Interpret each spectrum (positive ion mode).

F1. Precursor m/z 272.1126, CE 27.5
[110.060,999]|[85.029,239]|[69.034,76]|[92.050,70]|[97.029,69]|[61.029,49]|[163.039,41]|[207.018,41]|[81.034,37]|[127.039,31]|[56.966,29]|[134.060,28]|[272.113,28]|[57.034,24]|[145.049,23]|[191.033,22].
Ion formula C12H18NO6+; adduct and structure open. (p = 1.00).
Peak assignments: 272.113 C12H18NO6+ precursor; 163.039 C9H7O3+; 110.060 C6H8NO+; 97.029 C5H5O2+; 92.050 C6H6N+; 85.029 C4H5O2+; 69.034 C4H5O+; 61.029 C2H5O2+

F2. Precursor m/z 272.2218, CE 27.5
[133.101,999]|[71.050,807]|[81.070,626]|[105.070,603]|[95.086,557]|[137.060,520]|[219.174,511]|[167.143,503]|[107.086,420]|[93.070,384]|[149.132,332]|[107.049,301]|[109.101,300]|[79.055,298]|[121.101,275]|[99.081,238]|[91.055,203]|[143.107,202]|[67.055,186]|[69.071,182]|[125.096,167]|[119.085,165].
Ion formula C15H30NO3+; adduct and structure open. (p = 0.99).
Peak assignments: 219.174 C15H23O+ (2 H2O + NH3 lost); 167.143 C11H19O+; 149.132 C11H17+; 143.107 C8H15O2+; 137.060 C8H9O2+; 133.101 C10H13+; 125.096 C8H13O+; 121.101 C9H13+; 119.085 C9H11+; 109.101 C8H13+; 107.086 C8H11+; 107.049 C7H7O+; 105.070 C8H9+; 99.081 C6H11O+; 95.086 C7H11+; 93.070 C7H9+; 91.055 C7H7+; 81.070 C6H9+; 79.055 C6H7+; 71.050 C4H7O+; 69.071 C5H9+; 67.055 C5H7+

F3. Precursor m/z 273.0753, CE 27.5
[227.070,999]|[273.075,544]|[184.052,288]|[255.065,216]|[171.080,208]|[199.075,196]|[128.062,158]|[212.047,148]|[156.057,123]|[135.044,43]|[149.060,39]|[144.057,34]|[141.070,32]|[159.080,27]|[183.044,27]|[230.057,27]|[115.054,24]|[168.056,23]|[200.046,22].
C15H13O5+; most likely C15H12O5 as [M+H]+. No structure assigned. (p = 0.84).
Peak assignments: 273.075 C15H13O5+ precursor; 255.065 C15H11O4+ (H2O lost); 227.070 C14H11O3+ (CH2O2 lost); 212.047 C13H8O3+•; 199.075 C13H11O2+ (C2H2O3 lost); 184.052 C12H8O2+•; 171.080 C12H11O+; 156.057 C11H8O+•; 135.044 C8H7O2+; 128.062 C10H8+•

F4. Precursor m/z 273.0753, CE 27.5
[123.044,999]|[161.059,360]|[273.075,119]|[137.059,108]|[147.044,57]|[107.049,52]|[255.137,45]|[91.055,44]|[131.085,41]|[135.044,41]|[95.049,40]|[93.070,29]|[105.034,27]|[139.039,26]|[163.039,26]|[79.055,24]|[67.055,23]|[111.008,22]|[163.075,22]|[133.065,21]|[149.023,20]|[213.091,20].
C15H13O5+; most likely C15H12O5 as [M+H]+. No structure assigned. (p = 0.84).
Peak assignments: 273.075 C15H13O5+ precursor; 161.059 C10H9O2+; 147.044 C9H7O2+; 137.059 C8H9O2+; 135.044 C8H7O2+; 123.044 C7H7O2+; 107.049 C7H7O+; 95.049 C6H7O+; 91.055 C7H7+
Structure candidates, most likely first: Oc1ccc2c(c1)OCC1c3c(O)cc(O)cc3OC21 as [M+H]+ (in silico) 0.10; epicatechin, Oc1cc(O)c2c(c1)OC(c1ccc(O)c(O)c1)C(O)C2 as [M+H-H2O]+ 0.04; not listed 0.86

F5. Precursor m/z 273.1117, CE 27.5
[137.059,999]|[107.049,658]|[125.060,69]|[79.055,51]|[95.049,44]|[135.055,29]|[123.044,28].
Ion formula C16H17O4+; adduct and structure open. Class: Linear 1,3-diarylpropanoids. (p = 1.00).
Peak assignments: 137.059 C8H9O2+; 125.060 C7H9O2+; 107.049 C7H7O+; 95.049 C6H7O+; 79.055 C6H7+

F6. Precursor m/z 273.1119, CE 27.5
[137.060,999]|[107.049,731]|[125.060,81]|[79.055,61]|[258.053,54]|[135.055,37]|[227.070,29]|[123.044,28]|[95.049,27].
Ion formula C16H17O4+; adduct and structure open. Class: Linear 1,3-diarylpropanoids. (p = 1.00).
Peak assignments: 137.060 C8H9O2+; 125.060 C7H9O2+; 107.049 C7H7O+; 79.055 C6H7+

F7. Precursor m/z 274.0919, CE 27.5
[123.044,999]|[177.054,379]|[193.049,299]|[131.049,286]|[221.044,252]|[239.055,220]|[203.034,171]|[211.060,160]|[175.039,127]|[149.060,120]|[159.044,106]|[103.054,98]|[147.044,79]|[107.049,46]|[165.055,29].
Ion formula C11H16NO7+; adduct and structure open. (p = 1.00).
Peak assignments: 239.055 C11H11O6+ (H2O + NH3 lost); 221.044 C11H9O5+ (2 H2O + NH3 lost); 211.060 C10H11O5+ (CH5NO2 lost); 203.034 C11H7O4+ (H9NO3 lost); 193.049 C10H9O4+ (CH7NO3 lost); 177.054 C10H9O3+ (CH7NO4 lost); 175.039 C10H7O3+ (CH9NO4 lost); 159.044 C10H7O2+; 149.060 C9H9O2+; 147.044 C9H7O2+; 131.049 C9H7O+; 123.044 C7H7O2+; 107.049 C7H7O+; 103.054 C8H7+

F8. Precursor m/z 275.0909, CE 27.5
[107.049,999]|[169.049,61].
Best structure, with high confidence: phloretin, O=C(CCc1ccc(O)cc1)c1c(O)cc(O)cc1O (C15H14O5, [M+H]+). Class: Linear 1,3-diarylpropanoids. (p = 0.93).
Peak assignments: 169.049 C8H9O4+ (*CC(=O)c1c(O)cc(O)cc1O); 107.049 C7H7O+ hydroxybenzyl
Structure candidates for C15H14O5 [M+H]+, most likely first: phloretin, O=C(CCc1ccc(O)cc1)c1c(O)cc(O)cc1O 0.93; not listed 0.07

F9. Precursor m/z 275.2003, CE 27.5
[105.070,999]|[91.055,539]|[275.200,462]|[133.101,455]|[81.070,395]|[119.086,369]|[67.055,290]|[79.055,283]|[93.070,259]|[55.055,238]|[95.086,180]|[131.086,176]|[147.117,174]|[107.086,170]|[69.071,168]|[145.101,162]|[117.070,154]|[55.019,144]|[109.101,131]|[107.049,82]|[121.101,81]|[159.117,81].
Ion formula C18H27O2+; adduct and structure open. Class: Fatty Acyls. (p = 1.00).
Peak assignments: 275.200 C18H27O2+ precursor; 159.117 C12H15+; 147.117 C11H15+; 145.101 C11H13+; 133.101 C10H13+; 131.086 C10H11+; 121.101 C9H13+; 119.086 C9H11+; 117.070 C9H9+; 109.101 C8H13+; 107.086 C8H11+; 107.049 C7H7O+; 105.070 C8H9+; 95.086 C7H11+; 93.070 C7H9+; 91.055 C7H7+; 81.070 C6H9+; 79.055 C6H7+; 69.071 C5H9+; 67.055 C5H7+; 55.055 C4H7+; 55.019 C3H3O+

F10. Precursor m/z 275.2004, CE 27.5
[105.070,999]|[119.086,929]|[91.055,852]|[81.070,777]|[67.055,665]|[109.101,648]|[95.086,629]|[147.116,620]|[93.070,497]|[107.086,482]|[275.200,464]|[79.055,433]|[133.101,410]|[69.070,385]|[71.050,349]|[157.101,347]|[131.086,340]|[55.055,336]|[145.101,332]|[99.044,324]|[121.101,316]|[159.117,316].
Ion formula C18H27O2+; adduct and structure open. Class: Fatty Acyls. (p = 1.00).
Peak assignments: 275.200 C18H27O2+ precursor; 159.117 C12H15+; 157.101 C12H13+; 147.116 C11H15+; 145.101 C11H13+; 133.101 C10H13+; 131.086 C10H11+; 121.101 C9H13+; 119.086 C9H11+; 109.101 C8H13+; 107.086 C8H11+; 105.070 C8H9+; 99.044 C5H7O2+; 95.086 C7H11+; 93.070 C7H9+; 91.055 C7H7+; 81.070 C6H9+; 79.055 C6H7+; 71.050 C4H7O+; 69.070 C5H9+; 67.055 C5H7+; 55.055 C4H7+

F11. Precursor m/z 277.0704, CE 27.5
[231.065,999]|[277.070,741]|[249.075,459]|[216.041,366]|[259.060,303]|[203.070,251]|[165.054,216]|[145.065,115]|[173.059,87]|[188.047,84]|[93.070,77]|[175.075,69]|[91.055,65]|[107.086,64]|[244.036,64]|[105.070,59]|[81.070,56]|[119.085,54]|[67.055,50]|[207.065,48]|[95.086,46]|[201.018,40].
C14H13O6+; most likely C14H12O6 as [M+H]+. No structure assigned. (p = 0.90).
Peak assignments: 277.070 C14H13O6+ precursor; 259.060 C14H11O5+ (H2O lost); 249.075 C13H13O5+ (CO lost); 231.065 C13H11O4+ (CH2O2 lost); 216.041 C12H8O4+•; 207.065 C11H11O4+ (C3H2O2 lost); 203.070 C12H11O3+ (C2H2O3 lost); 175.075 C11H11O2+; 165.054 C9H9O3+; 145.065 C10H9O+; 105.070 C8H9+; 93.070 C7H9+; 91.055 C7H7+; 81.070 C6H9+; 67.055 C5H7+

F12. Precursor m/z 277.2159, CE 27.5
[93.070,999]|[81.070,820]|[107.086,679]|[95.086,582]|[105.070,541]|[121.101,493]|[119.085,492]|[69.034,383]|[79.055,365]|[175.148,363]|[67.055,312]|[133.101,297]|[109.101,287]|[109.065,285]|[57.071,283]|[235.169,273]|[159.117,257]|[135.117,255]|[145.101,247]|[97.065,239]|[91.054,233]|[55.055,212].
Ion formula C18H29O2+; adduct and structure open. (p = 1.00).
Peak assignments: 235.169 C15H23O2+ (C3H6 lost); 175.148 C13H19+; 159.117 C12H15+; 145.101 C11H13+; 135.117 C10H15+; 133.101 C10H13+; 121.101 C9H13+; 119.085 C9H11+; 109.101 C8H13+; 109.065 C7H9O+; 107.086 C8H11+; 105.070 C8H9+; 97.065 C6H9O+; 95.086 C7H11+; 93.070 C7H9+; 91.054 C7H7+; 81.070 C6H9+; 79.055 C6H7+; 69.034 C4H5O+; 67.055 C5H7+; 57.071 C4H9+; 55.055 C4H7+

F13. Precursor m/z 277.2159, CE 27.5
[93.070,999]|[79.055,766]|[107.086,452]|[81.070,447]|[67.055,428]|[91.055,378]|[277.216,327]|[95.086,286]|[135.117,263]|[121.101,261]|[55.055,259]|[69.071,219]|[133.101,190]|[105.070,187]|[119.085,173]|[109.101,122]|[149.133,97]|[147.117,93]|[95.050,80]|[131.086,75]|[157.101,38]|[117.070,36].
Ion formula C18H29O2+; adduct and structure open. (p = 1.00).
Peak assignments: 277.216 C18H29O2+ precursor; 149.133 C11H17+; 147.117 C11H15+; 135.117 C10H15+; 133.101 C10H13+; 131.086 C10H11+; 121.101 C9H13+; 119.085 C9H11+; 109.101 C8H13+; 107.086 C8H11+; 105.070 C8H9+; 95.086 C7H11+; 95.050 C6H7O+; 93.070 C7H9+; 91.055 C7H7+; 81.070 C6H9+; 79.055 C6H7+; 69.071 C5H9+; 67.055 C5H7+; 55.055 C4H7+

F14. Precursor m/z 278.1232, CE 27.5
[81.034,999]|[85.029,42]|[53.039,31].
C11H20NO7+; most likely C11H16O7 as [M+NH4]+. No structure assigned. Class: Organooxygen compounds. (p = 0.91).
Peak assignments: 85.029 C4H5O2+; 81.034 C5H5O+
Structure candidates for C11H16O7 [M+NH4]+, most likely first: 2-(furan-2-ylmethoxy)-6-(hydroxymethyl)oxane-3,4,5-triol, OCC1OC(OCc2ccco2)C(O)C(O)C1O (in silico) 0.19; beta-Furfuryl-beta-glucoside, OCC1OC(OCc2ccoc2)C(O)C(O)C1O 0.06; not listed 0.75

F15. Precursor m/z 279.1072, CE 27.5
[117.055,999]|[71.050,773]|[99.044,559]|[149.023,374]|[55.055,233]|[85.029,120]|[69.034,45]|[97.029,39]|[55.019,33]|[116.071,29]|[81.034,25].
C11H19O8+; most likely C11H18O8 as [M+H]+. No structure assigned. (p = 0.95).
Peak assignments: 149.023 C8H5O3+; 117.055 C5H9O3+; 99.044 C5H7O2+; 85.029 C4H5O2+; 71.050 C4H7O+; 69.034 C4H5O+; 55.055 C4H7+
Structure candidates for C11H18O8 [M+H]+, most likely first: CC(=O)CCC(=O)OC1OC(CO)C(O)C(O)C1O (in silico) 0.09; Tuliposide A, C=C(CCO)C(=O)OC1OC(CO)C(O)C(O)C1O 0.07; not listed 0.84

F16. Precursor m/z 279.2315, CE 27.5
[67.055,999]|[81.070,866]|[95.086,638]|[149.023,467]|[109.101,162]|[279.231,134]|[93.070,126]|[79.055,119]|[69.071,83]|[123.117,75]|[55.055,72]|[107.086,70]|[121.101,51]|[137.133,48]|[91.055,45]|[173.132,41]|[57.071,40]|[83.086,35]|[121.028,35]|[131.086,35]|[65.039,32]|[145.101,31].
Ion formula C18H31O2+; adduct and structure open. Class: Fatty Acyls. (p = 1.00).
Peak assignments: 279.231 C18H31O2+ precursor; 137.133 C10H17+; 123.117 C9H15+; 121.101 C9H13+; 109.101 C8H13+; 107.086 C8H11+; 95.086 C7H11+; 93.070 C7H9+; 91.055 C7H7+; 81.070 C6H9+; 79.055 C6H7+; 69.071 C5H9+; 67.055 C5H7+; 57.071 C4H9+; 55.055 C4H7+

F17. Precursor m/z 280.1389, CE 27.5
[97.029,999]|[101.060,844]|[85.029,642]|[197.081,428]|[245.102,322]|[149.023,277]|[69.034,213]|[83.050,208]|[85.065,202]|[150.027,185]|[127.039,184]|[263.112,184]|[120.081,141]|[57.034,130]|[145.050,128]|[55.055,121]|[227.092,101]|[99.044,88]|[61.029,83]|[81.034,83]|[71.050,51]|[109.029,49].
Ion formula C11H22NO7+; adduct and structure open. (p = 0.99).
Peak assignments: 263.112 C11H19O7+ (NH3 lost); 245.102 C11H17O6+ (H2O + NH3 lost); 227.092 C11H15O5+ (2 H2O + NH3 lost); 197.081 C10H13O4+ (CH9NO3 lost); 149.023 C8H5O3+; 145.050 C6H9O4+; 127.039 C6H7O3+; 109.029 C6H5O2+; 101.060 C5H9O2+; 99.044 C5H7O2+; 97.029 C5H5O2+; 85.065 C5H9O+; 85.029 C4H5O2+; 83.050 C5H7O+; 81.034 C5H5O+; 71.050 C4H7O+; 69.034 C4H5O+; 61.029 C2H5O2+; 57.034 C3H5O+; 55.055 C4H7+

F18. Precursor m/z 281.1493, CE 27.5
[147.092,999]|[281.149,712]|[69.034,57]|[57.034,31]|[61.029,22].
Ion formula probably C14H21N2O4+. (p = 0.77).
Peak assignments: 281.149 C14H21N2O4+ precursor; 147.092 C9H11N2+; 69.034 C4H5O+

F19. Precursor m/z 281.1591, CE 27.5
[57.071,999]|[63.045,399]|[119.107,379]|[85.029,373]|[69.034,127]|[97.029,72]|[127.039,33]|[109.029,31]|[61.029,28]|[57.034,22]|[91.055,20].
C12H25O7+; most likely C12H24O7 as [M+H]+. No structure assigned. Class: Organooxygen compounds. (p = 0.98).
Peak assignments: 119.107 C6H15O2+; 97.029 C5H5O2+; 85.029 C4H5O2+; 69.034 C4H5O+; 63.045 C2H7O2+; 57.071 C4H9+
Structure candidates for C12H24O7 [M+H]+, most likely first: 2-(2-butoxyethoxy)-6-(hydroxymethyl)oxane-3,4,5-triol, CCCCOCCOC1OC(CO)C(O)C(O)C1O (in silico) 0.22; not listed 0.78

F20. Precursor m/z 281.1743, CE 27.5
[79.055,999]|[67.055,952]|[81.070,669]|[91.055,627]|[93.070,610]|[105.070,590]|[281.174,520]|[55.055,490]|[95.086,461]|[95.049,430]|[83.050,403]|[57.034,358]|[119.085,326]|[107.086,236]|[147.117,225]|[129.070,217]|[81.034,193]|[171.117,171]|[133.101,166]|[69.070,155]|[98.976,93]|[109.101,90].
Ion formula C16H25O4+; adduct and structure open. (p = 1.00).
Peak assignments: 281.174 C16H25O4+ precursor; 171.117 C13H15+; 147.117 C11H15+; 133.101 C10H13+; 129.070 C10H9+; 119.085 C9H11+; 109.101 C8H13+; 107.086 C8H11+; 105.070 C8H9+; 95.086 C7H11+; 95.049 C6H7O+; 93.070 C7H9+; 91.055 C7H7+; 83.050 C5H7O+; 81.070 C6H9+; 81.034 C5H5O+; 79.055 C6H7+; 69.070 C5H9+; 67.055 C5H7+; 57.034 C3H5O+; 55.055 C4H7+

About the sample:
Source given for the study: Cercis glabra
MS platform: Q Exactive
Data set: Reference metabolome of Cercis glabra, several tissues, redundant spectra removed
